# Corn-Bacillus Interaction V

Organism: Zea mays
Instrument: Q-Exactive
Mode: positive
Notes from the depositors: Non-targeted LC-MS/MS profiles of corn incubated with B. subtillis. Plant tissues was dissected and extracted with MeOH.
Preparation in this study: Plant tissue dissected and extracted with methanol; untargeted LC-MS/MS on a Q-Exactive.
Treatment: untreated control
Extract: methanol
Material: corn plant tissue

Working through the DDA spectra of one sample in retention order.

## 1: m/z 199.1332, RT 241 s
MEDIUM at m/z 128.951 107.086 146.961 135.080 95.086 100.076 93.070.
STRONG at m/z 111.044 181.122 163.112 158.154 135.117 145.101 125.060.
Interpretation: Composition C11H19O3+; not identified further. Estimated probability 1.00.
Peaks: 93.070 = C7H9+ | 95.086 = C7H11+ | 107.086 = C8H11+ loss of C3H8O3 | 111.044 = C6H7O2+ loss of C5H12O | 125.060 = C7H9O2+ loss of C4H10O | 135.080 = C9H11O+ loss of C2H8O2 | 135.117 = C10H15+ loss of CH2O2 + H2O | 145.101 = C11H13+ loss of 3 H2O | 163.112 = C11H15O+ loss of 2 H2O | 181.122 = C11H17O2+ loss of H2O

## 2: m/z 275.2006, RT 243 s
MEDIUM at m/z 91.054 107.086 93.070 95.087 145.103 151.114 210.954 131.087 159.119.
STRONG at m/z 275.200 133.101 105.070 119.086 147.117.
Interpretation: Composition C18H27O2+; not identified further. Class: Fatty Acyls. Estimated probability 1.00.
Peaks: 91.054 = C7H7+ | 93.070 = C7H9+ | 95.087 = C7H11+ | 105.070 = C8H9+ | 107.086 = C8H11+ | 119.086 = C9H11+ | 133.101 = C10H13+ | 147.117 = C11H15+ | 275.200 = precursor

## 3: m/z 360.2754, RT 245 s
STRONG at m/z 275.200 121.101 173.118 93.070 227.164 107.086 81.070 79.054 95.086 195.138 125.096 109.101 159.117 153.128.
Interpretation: Ion C19H38NO5+, likely [M+NH4]+ of C19H34O5; structure open. Estimated probability 0.92.
Peaks: 79.054 = C6H7+ | 81.070 = C6H9+ | 93.070 = C7H9+ | 95.086 = C7H11+ | 107.086 = C8H11+ | 109.101 = C8H13+ | 121.101 = C9H13+ | 125.096 = C8H13O+ | 153.128 = C10H17O+ | 159.117 = C12H15+ | 173.118 = C9H17O3+ | 195.138 = C12H19O2+ | 227.164 = C13H23O3+ | 275.200 = C18H27O2+ loss of CH11NO3

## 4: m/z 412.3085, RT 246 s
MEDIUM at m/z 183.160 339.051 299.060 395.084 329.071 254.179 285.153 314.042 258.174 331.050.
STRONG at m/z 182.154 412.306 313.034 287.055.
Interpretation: No annotation.

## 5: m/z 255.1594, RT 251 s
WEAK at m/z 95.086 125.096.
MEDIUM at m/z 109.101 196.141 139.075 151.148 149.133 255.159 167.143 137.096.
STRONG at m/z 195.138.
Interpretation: Ion C14H23O4+, likely [M+H]+ of C14H22O4; structure open. Estimated probability 0.90.
Peaks: 95.086 = C7H11+ | 109.101 = C8H13+ | 125.096 = C8H13O+ | 137.096 = C9H13O+ | 139.075 = C8H11O2+ | 149.133 = C11H17+ | 151.148 = C11H19+ | 167.143 = C11H19O+ loss of C3H4O3 | 195.138 = C12H19O2+ loss of C2H4O2 | 255.159 = precursor

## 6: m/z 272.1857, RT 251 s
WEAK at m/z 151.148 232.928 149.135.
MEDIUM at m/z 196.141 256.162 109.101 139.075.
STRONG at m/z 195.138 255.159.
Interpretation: Ion C14H26NO4+, likely [M+NH4]+ of C14H22O4; structure open. Estimated probability 0.99.
Peaks: 109.101 = C8H13+ | 139.075 = C8H11O2+ | 151.148 = C11H19+ | 195.138 = C12H19O2+ loss of C2H7NO2 | 255.159 = C14H23O4+ loss of NH3
Structure candidates for C14H22O4 [M+NH4]+, most likely first: CCC1(C(C)C)OC(=O)C(=C(C)OC(C)=O)C1C (17%) | CC(C)(C)CC(C)(C)C1=CC(=O)OC1CC(=O)O (6%) | CCC1(CC)OC(=O)C(=C(C)OC(C)=O)C1(C)C (5%) | not listed (72%)

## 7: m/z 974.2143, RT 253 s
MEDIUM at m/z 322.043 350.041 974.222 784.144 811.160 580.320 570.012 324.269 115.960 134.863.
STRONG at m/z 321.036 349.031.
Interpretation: Unassigned.

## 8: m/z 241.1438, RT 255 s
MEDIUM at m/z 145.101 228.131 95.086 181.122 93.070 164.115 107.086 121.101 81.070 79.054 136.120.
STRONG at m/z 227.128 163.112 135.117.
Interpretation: Ion C13H21O4+, likely [M+H]+ of C13H20O4; structure open. Estimated probability 0.99.
Peaks: 79.054 = C6H7+ | 81.070 = C6H9+ | 93.070 = C7H9+ | 95.086 = C7H11+ | 107.086 = C8H11+ | 121.101 = C9H13+ | 135.117 = C10H15+ | 145.101 = C11H13+ loss of C2H8O4 | 163.112 = C11H15O+ loss of C2H6O3 | 181.122 = C11H17O2+ loss of C2H4O2 | 227.128 = C12H19O4+ loss of CH2
